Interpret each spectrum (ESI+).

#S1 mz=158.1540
57.0703 = 18 = C4H9+
61.0513 = 2
92.1041 = 2
102.0915 = 33 = C5H12NO+ loss of C4H8
158.1543 = 100 = C9H20NO+ (precursor)
Annotation: Likely formula C9H19NO ([M+H]+, ion C9H20NO+). Confidence 0.94. Observed at 17.1 min.
Chance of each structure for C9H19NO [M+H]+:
N,N-dibutylformamide, CCCCN(C=O)CCCC: 0.35
N-tert-butyl-2,2-dimethylpropanamide, CC(C)(C)NC(=O)C(C)(C)C: 0.06
none of these: 0.59

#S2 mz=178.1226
58.0655 = 19 = C3H8N+
59.0733 = 3
88.0216 = 1
91.0544 = 48 = C7H7+ loss of C4H9NO
119.0493 = 45 = C8H7O+ loss of C3H9N
149.0296 = 1
178.1228 = 100 = C11H16NO+ (precursor)
Annotation: Composition C11H16NO+; not identified further. Confidence 1.00. Observed at 17.8 min.
Chance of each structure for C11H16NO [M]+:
(3-formylphenyl)methyl-trimethylazanium, C[N+](C)(C)Cc1cccc(C=O)c1: 0.34
(2-formylphenyl)methyl-trimethylazanium, C[N+](C)(C)Cc1ccccc1C=O: 0.27
trimethyl(phenacyl)azanium, C[N+](C)(C)CC(=O)c1ccccc1: 0.16
(4-formylphenyl)methyl-trimethylazanium, C[N+](C)(C)Cc1ccc(C=O)cc1: 0.04
none of these: 0.19

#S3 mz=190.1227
73.9249 = 5
148.1121 = 23 = C10H14N+ loss of C2H2O
172.1118 = 32 = C12H14N+ loss of H2O
190.1226 = 100 = C12H16NO+ (precursor)
Annotation: Likely formula C12H15NO ([M+H]+, ion C12H16NO+). Confidence 0.92. Observed at 18.0 min.
Chance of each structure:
1-(2-pyrrolidin-1-ylphenyl)ethanone, CC(=O)c1ccccc1N1CCCC1 as [M+H]+: 0.22
(3-hydroxy-3-methyl-3aH-inden-2-ylidene)-dimethylazanium, C[N+](C)=C1C=C2C=CC=CC2C1(C)O as [M]+: 0.06
4-(3-methylanilino)pent-3-en-2-one, CC(=O)C=C(C)Nc1cccc(C)c1 as [M+H]+: 0.05
4-(4-methylanilino)pent-3-en-2-one, CC(=O)C=C(C)Nc1ccc(C)cc1 as [M+H]+: 0.03
1,5,7-trimethyl-3,4-dihydroquinolin-2-one, Cc1cc(C)c2c(c1)N(C)C(=O)CC2 as [M+H]+: 0.03
none of these: 0.61

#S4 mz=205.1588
91.0546 = 11 = C7H7+
105.0700 = 19 = C8H9+
117.0698 = 8 = C9H9+ loss of C5H12O
119.0858 = 22 = C9H11+ loss of C5H10O
129.0703 = 6
130.0782 = 6
131.0857 = 78 = C10H11+ loss of C4H10O
131.9738 = 5
133.1018 = 6 = C10H13+ loss of C4H8O
143.0857 = 10 = C11H11+ loss of C3H10O
145.1012 = 39 = C11H13+ loss of C3H8O
158.1096 = 6
159.1168 = 8 = C12H15+ loss of C2H6O
173.1327 = 100 = C13H17+ loss of CH4O
187.1124 = 6
205.1593 = 7 = C14H21O+ (precursor)
Annotation: Composition C14H21O+; not identified further. Confidence 1.00. Observed at 17.5 min.

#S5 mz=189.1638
91.0545 = 4 = C7H7+ loss of C7H14
105.0701 = 6 = C8H9+ loss of C6H12
119.0855 = 5 = C9H11+ loss of C5H10
131.0852 = 4 = C10H11+ loss of C4H10
133.1016 = 28 = C10H13+ loss of C4H8
145.1015 = 11 = C11H13+ loss of C3H8
146.1098 = 3
147.1169 = 6 = C11H15+ loss of C3H6
159.1171 = 14 = C12H15+ loss of C2H6
161.1329 = 29 = C12H17+ loss of C2H4
172.1235 = 3
187.1492 = 3
189.1640 = 100 = C14H21+ (precursor)
Annotation: Composition C14H21+; not identified further. Confidence 1.00. Observed at 18.0 min.

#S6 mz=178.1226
58.0655 = 19 = C3H8N+
91.0544 = 45 = C7H7+ loss of C4H9NO
119.0492 = 36 = C8H7O+ loss of C3H9N
178.1228 = 100 = C11H16NO+ (precursor)
Annotation: Composition C11H16NO+; not identified further. Confidence 1.00. Observed at 18.1 min.
Chance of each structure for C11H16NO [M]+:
(3-formylphenyl)methyl-trimethylazanium, C[N+](C)(C)Cc1cccc(C=O)c1: 0.34
(2-formylphenyl)methyl-trimethylazanium, C[N+](C)(C)Cc1ccccc1C=O: 0.27
trimethyl(phenacyl)azanium, C[N+](C)(C)CC(=O)c1ccccc1: 0.16
(4-formylphenyl)methyl-trimethylazanium, C[N+](C)(C)Cc1ccc(C=O)cc1: 0.04
none of these: 0.19

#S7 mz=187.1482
88.0219 = 6
105.0702 = 9 = C8H9+ loss of C6H10
117.0694 = 6 = C9H9+ loss of C5H10
131.0856 = 23 = C10H11+ loss of C4H8
145.1010 = 48 = C11H13+ loss of C3H6
159.1171 = 8 = C12H15+ loss of C2H4
171.7904 = 5
187.1487 = 100 = C14H19+ (precursor)
Annotation: Composition C14H19+; not identified further. Confidence 1.00. Observed at 17.9 min.

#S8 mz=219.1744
55.0547 = 2 = C4H7+
67.0545 = 7 = C5H7+
69.0703 = 2 = C5H9+
79.0544 = 11 = C6H7+
81.0700 = 8 = C6H9+
91.0545 = 13 = C7H7+
93.0700 = 9 = C7H9+
95.0857 = 3 = C7H11+
105.0701 = 8 = C8H9+
107.0502 = 2 = C7H7O+
107.0854 = 3 = C8H11+
117.0700 = 4 = C9H9+
119.0853 = 3 = C9H11+
121.1019 = 2 = C9H13+ loss of C6H10O
123.0235 = 2
131.0857 = 9 = C10H11+ loss of C5H12O
133.1015 = 3 = C10H13+ loss of C5H10O
145.1016 = 3 = C11H13+ loss of C4H10O
159.1177 = 3 = C12H15+ loss of C3H8O
187.1482 = 4 = C14H19+ loss of CH4O
189.1641 = 3 = C14H21+ loss of CH2O
219.1746 = 100 = C15H23O+ (precursor)
Annotation: Composition C15H23O+; not identified further. Confidence 1.00. Observed at 18.0 min.

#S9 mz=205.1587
79.0544 = 8 = C6H7+
91.0540 = 24 = C7H7+
93.0700 = 10 = C7H9+
105.0701 = 29 = C8H9+
107.0860 = 12 = C8H11+ loss of C6H10O
117.0700 = 9 = C9H9+ loss of C5H12O
119.0856 = 11 = C9H11+ loss of C5H10O
128.0301 = 7
131.0856 = 45 = C10H11+ loss of C4H10O
133.1015 = 14 = C10H13+ loss of C4H8O
145.1014 = 44 = C11H13+ loss of C3H8O
159.1169 = 13 = C12H15+ loss of C2H6O
163.1122 = 12 = C11H15O+ loss of C3H6
187.1479 = 100 = C14H19+ loss of H2O
205.1583 = 10 = C14H21O+ (precursor)
Annotation: Composition C14H21O+; not identified further. Confidence 1.00. Observed at 17.9 min.

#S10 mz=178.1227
58.0655 = 20 = C3H8N+
91.0543 = 53 = C7H7+ loss of C4H9NO
119.0493 = 39 = C8H7O+ loss of C3H9N
128.8924 = 3
178.1228 = 100 = C11H16NO+ (precursor)
Annotation: Likely formula C11H15NO ([M+H]+, ion C11H16NO+). Confidence 0.95. Observed at 17.4 min.

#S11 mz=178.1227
58.0655 = 17 = C3H8N+
59.0733 = 1
88.0215 = 3
91.0544 = 46 = C7H7+ loss of C4H9NO
119.0493 = 43 = C8H7O+ loss of C3H9N
178.1228 = 100 = C11H16NO+ (precursor)
Annotation: Composition C11H16NO+; not identified further. Likely class: Benzene and substituted derivatives. Confidence 1.00. Observed at 17.6 min.
Chance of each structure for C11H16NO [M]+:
(3-formylphenyl)methyl-trimethylazanium, C[N+](C)(C)Cc1cccc(C=O)c1: 0.34
(2-formylphenyl)methyl-trimethylazanium, C[N+](C)(C)Cc1ccccc1C=O: 0.27
trimethyl(phenacyl)azanium, C[N+](C)(C)CC(=O)c1ccccc1: 0.16
(4-formylphenyl)methyl-trimethylazanium, C[N+](C)(C)Cc1ccc(C=O)cc1: 0.04
none of these: 0.19

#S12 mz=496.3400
56.9367 = 5
61.0346 = 5
71.0732 = 5
80.9473 = 5
86.0966 = 43 = C5H12N+
94.8732 = 6
104.1072 = 45 = C5H14NO+
124.9997 = 12 = C2H6O4P+
126.1157 = 6
183.8913 = 7
184.0732 = 42 = C5H15NO4P+
246.8504 = 6
478.3298 = 11 = C24H49NO6P+ loss of H2O
496.3402 = 100 = C24H51NO7P+ (precursor)
Annotation: Lipid: LPC 16:0 (C24H50NO7P, [M+H]+). The spectrum gives chain length, not branching or attachment site. Observed at 18.2 min.

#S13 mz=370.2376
104.9236 = 5
105.0701 = 6 = C8H9+
119.0857 = 27 = C9H11+
131.0864 = 7 = C10H11+
143.0863 = 6 = C11H11+
269.0480 = 5
321.1848 = 100 = C22H25O2+ loss of CH7NO
370.2386 = 30 = C23H32NO3+ (precursor)
Annotation: Composition C23H32NO3+; not identified further. Confidence 0.99. Observed at 18.1 min.

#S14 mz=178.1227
58.0655 = 19 = C3H8N+
59.0733 = 1
88.0218 = 1
91.0544 = 47 = C7H7+ loss of C4H9NO
119.0493 = 43 = C8H7O+ loss of C3H9N
178.1227 = 100 = C11H16NO+ (precursor)
Annotation: Composition C11H16NO+; not identified further. Likely class: Benzene and substituted derivatives. Confidence 1.00. Observed at 17.2 min.
Chance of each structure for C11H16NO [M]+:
(3-formylphenyl)methyl-trimethylazanium, C[N+](C)(C)Cc1cccc(C=O)c1: 0.34
(2-formylphenyl)methyl-trimethylazanium, C[N+](C)(C)Cc1ccccc1C=O: 0.27
trimethyl(phenacyl)azanium, C[N+](C)(C)CC(=O)c1ccccc1: 0.16
(4-formylphenyl)methyl-trimethylazanium, C[N+](C)(C)Cc1ccc(C=O)cc1: 0.04
none of these: 0.19

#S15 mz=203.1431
89.0006 = 1
91.0543 = 4 = C7H7+
105.0700 = 5 = C8H9+ loss of C6H10O
117.0700 = 4 = C9H9+ loss of C5H10O
119.0857 = 31 = C9H11+ loss of C5H8O
121.1016 = 1
128.0627 = 1
131.0859 = 4 = C10H11+ loss of C4H8O
133.1013 = 6 = C10H13+ loss of C4H6O
145.1012 = 5 = C11H13+ loss of C3H6O
147.1169 = 10 = C11H15+ loss of C3H4O
159.0806 = 2 = C11H11O+ loss of C3H8
159.1163 = 1
161.1326 = 5 = C12H17+ loss of C2H2O
174.1039 = 6 = C12H14O+•
175.0757 = 1
175.1121 = 2 = C12H15O+ loss of C2H4
175.1486 = 4 = C13H19+ loss of CO
185.0960 = 1
185.1323 = 4 = C14H17+ loss of H2O
188.1197 = 1
203.1432 = 100 = C14H19O+ (precursor)
Annotation: Composition C14H19O+; not identified further. Confidence 1.00. Observed at 17.2 min.

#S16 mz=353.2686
55.0546 = 11 = C4H7+
67.0546 = 42 = C5H7+
79.0543 = 24 = C6H7+
81.0700 = 32 = C6H9+
91.0543 = 11 = C7H7+
93.0701 = 25 = C7H9+
95.0857 = 23 = C7H11+
107.0855 = 11 = C8H11+
109.1015 = 5 = C8H13+
121.1014 = 14 = C9H13+
123.1170 = 4 = C9H15+
131.0859 = 5 = C10H11+
133.1022 = 3
135.1170 = 5 = C10H15+
159.1173 = 5 = C12H15+
161.1328 = 6 = C12H17+
163.1481 = 6 = C12H19+
177.1642 = 3
243.2113 = 25 = C18H27+
261.2214 = 100 = C18H29O+ loss of C3H8O3
335.2582 = 13 = C21H35O3+ loss of H2O
353.2685 = 78 = C21H37O4+ (precursor)
Annotation: Lipid MG 18:3 (C21H36O4, [M+H]+); chains and positions are not fixed. Confidence 0.90. Observed at 17.4 min.

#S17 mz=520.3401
56.0499 = 1
60.0813 = 10 = C3H10N+
71.0731 = 3
81.0142 = 1
86.0966 = 32 = C5H12N+
98.9841 = 3 = H4O4P+
104.1072 = 39 = C5H14NO+
124.9998 = 20 = C2H6O4P+
184.0736 = 30 = C5H15NO4P+
294.7992 = 2
379.7327 = 1
502.3297 = 8 = C26H49NO6P+ loss of H2O
520.3405 = 100 = C26H51NO7P+ (precursor)
Annotation: [M+H]+ of LPC 18:2, C26H50NO7P (rule-based lipid annotation). Double-bond position and branching are not determined. Observed at 17.9 min.

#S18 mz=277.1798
57.0703 = 31 = C4H9+
163.0753 = 1
179.1068 = 13 = C11H15O2+ loss of C6H10O
217.1581 = 1
219.1380 = 3 = C14H19O2+ loss of C3H6O
233.1339 = 1
235.1694 = 25 = C15H23O2+ loss of C2H2O
235.7322 = 1
277.1802 = 100 = C17H25O3+ (precursor)
Annotation: Composition C17H25O3+; not identified further. Confidence 0.99. Observed at 17.2 min.

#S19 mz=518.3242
60.0811 = 10 = C3H10N+
61.0639 = 2 = C3H9O+
71.0733 = 3
86.0965 = 25 = C5H12N+
98.9844 = 3 = H4O4P+
100.0418 = 2
104.1073 = 43 = C5H14NO+
123.9415 = 2
125.0001 = 19 = C2H6O4P+
184.0736 = 32 = C5H15NO4P+
259.0520 = 2 = C14H12O3P+
368.2584 = 2 = C24H34NO2+
376.0258 = 2
500.3132 = 11 = C26H47NO6P+ loss of H2O
518.3252 = 100 = C26H49NO7P+ (precursor)
Annotation: Lipid: LPC 18:3 (C26H48NO7P, [M+H]+). Double-bond position and branching are not determined. Observed at 17.5 min.

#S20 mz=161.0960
55.0184 = 6 = C3H3O+
57.0506 = 5
61.0074 = 7
91.0543 = 32 = C7H7+ loss of C4H6O
103.0543 = 9 = C8H7+ loss of C3H6O
105.0701 = 100 = C8H9+ loss of C3H4O
117.0698 = 12 = C9H9+ loss of C2H4O
119.0856 = 92 = C9H11+ loss of C2H2O
128.0617 = 9
131.0858 = 14 = C10H11+ loss of CH2O
133.1012 = 51 = C10H13+ loss of CO
143.0856 = 17 = C11H11+ loss of H2O
161.0964 = 33 = C11H13O+ (precursor)
Annotation: Composition C11H13O+; not identified further. Confidence 1.00. Observed at 18.2 min.

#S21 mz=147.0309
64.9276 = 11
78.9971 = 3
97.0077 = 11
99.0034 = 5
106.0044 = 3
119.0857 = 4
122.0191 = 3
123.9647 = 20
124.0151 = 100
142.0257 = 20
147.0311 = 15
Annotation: Unassigned. Observed at 17.0 min.

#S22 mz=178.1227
58.0655 = 19 = C3H8N+
61.0845 = 2
91.0544 = 51 = C7H7+ loss of C4H9NO
118.0641 = 2
119.0493 = 39 = C8H7O+ loss of C3H9N
160.1122 = 3 = C11H14N+ loss of H2O
178.1227 = 100 = C11H16NO+ (precursor)
Annotation: Composition C11H16NO+; not identified further. Confidence 1.00. Observed at 17.5 min.
Chance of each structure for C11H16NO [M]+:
(3-formylphenyl)methyl-trimethylazanium, C[N+](C)(C)Cc1cccc(C=O)c1: 0.34
(2-formylphenyl)methyl-trimethylazanium, C[N+](C)(C)Cc1ccccc1C=O: 0.27
trimethyl(phenacyl)azanium, C[N+](C)(C)CC(=O)c1ccccc1: 0.16
(4-formylphenyl)methyl-trimethylazanium, C[N+](C)(C)Cc1ccc(C=O)cc1: 0.04
none of these: 0.19

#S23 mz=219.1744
52.9968 = 3
53.9825 = 3
56.9939 = 3
91.0545 = 15 = C7H7+
105.0699 = 8 = C8H9+
108.8524 = 5
117.0700 = 8 = C9H9+
117.9887 = 3
119.0856 = 4
129.0701 = 16
130.0768 = 6
131.0857 = 96 = C10H11+ loss of C5H12O
143.0857 = 31
144.0937 = 7
145.1011 = 17 = C11H13+ loss of C4H10O
158.1086 = 8
159.1171 = 100 = C12H15+ loss of C3H8O
173.1327 = 7 = C13H17+ loss of C2H6O
187.1485 = 64 = C14H19+ loss of CH4O
201.1273 = 52
219.1741 = 16 = C15H23O+ (precursor)
Annotation: Composition C15H23O+; not identified further. Confidence 1.00. Observed at 17.6 min.

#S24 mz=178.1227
58.0655 = 21 = C3H8N+
59.0732 = 1
91.0544 = 49 = C7H7+ loss of C4H9NO
119.0493 = 47 = C8H7O+ loss of C3H9N
130.0734 = 1
160.1203 = 4
178.1227 = 100 = C11H16NO+ (precursor)
Annotation: Composition C11H16NO+; not identified further. Confidence 1.00. Observed at 17.1 min.
Chance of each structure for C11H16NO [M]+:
(3-formylphenyl)methyl-trimethylazanium, C[N+](C)(C)Cc1cccc(C=O)c1: 0.34
(2-formylphenyl)methyl-trimethylazanium, C[N+](C)(C)Cc1ccccc1C=O: 0.27
trimethyl(phenacyl)azanium, C[N+](C)(C)CC(=O)c1ccccc1: 0.16
(4-formylphenyl)methyl-trimethylazanium, C[N+](C)(C)Cc1ccc(C=O)cc1: 0.04
none of these: 0.19

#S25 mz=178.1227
58.0656 = 21 = C3H8N+
88.0217 = 3
91.0543 = 59 = C7H7+ loss of C4H9NO
108.0231 = 3
119.0493 = 56 = C8H7O+ loss of C3H9N
146.1049 = 4
178.1224 = 100 = C11H16NO+ (precursor)
Annotation: Composition C11H16NO+; not identified further. Confidence 1.00. Observed at 17.9 min.
Chance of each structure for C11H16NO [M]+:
(3-formylphenyl)methyl-trimethylazanium, C[N+](C)(C)Cc1cccc(C=O)c1: 0.34
(2-formylphenyl)methyl-trimethylazanium, C[N+](C)(C)Cc1ccccc1C=O: 0.27
trimethyl(phenacyl)azanium, C[N+](C)(C)CC(=O)c1ccccc1: 0.16
(4-formylphenyl)methyl-trimethylazanium, C[N+](C)(C)Cc1ccc(C=O)cc1: 0.04
none of these: 0.19

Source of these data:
Organism: Camellia sinensis
Mass spectrometer: Thermo Q-Exactive Focus
Study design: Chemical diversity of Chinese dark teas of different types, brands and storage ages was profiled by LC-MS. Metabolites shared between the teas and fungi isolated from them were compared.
Treatment: Pu-erh tea
Material: dark tea leaves
Factory: Yunnan Xiaguan Tea Factory Tuocha (Group) Co. Ltd
Time: 1 years storage
Project: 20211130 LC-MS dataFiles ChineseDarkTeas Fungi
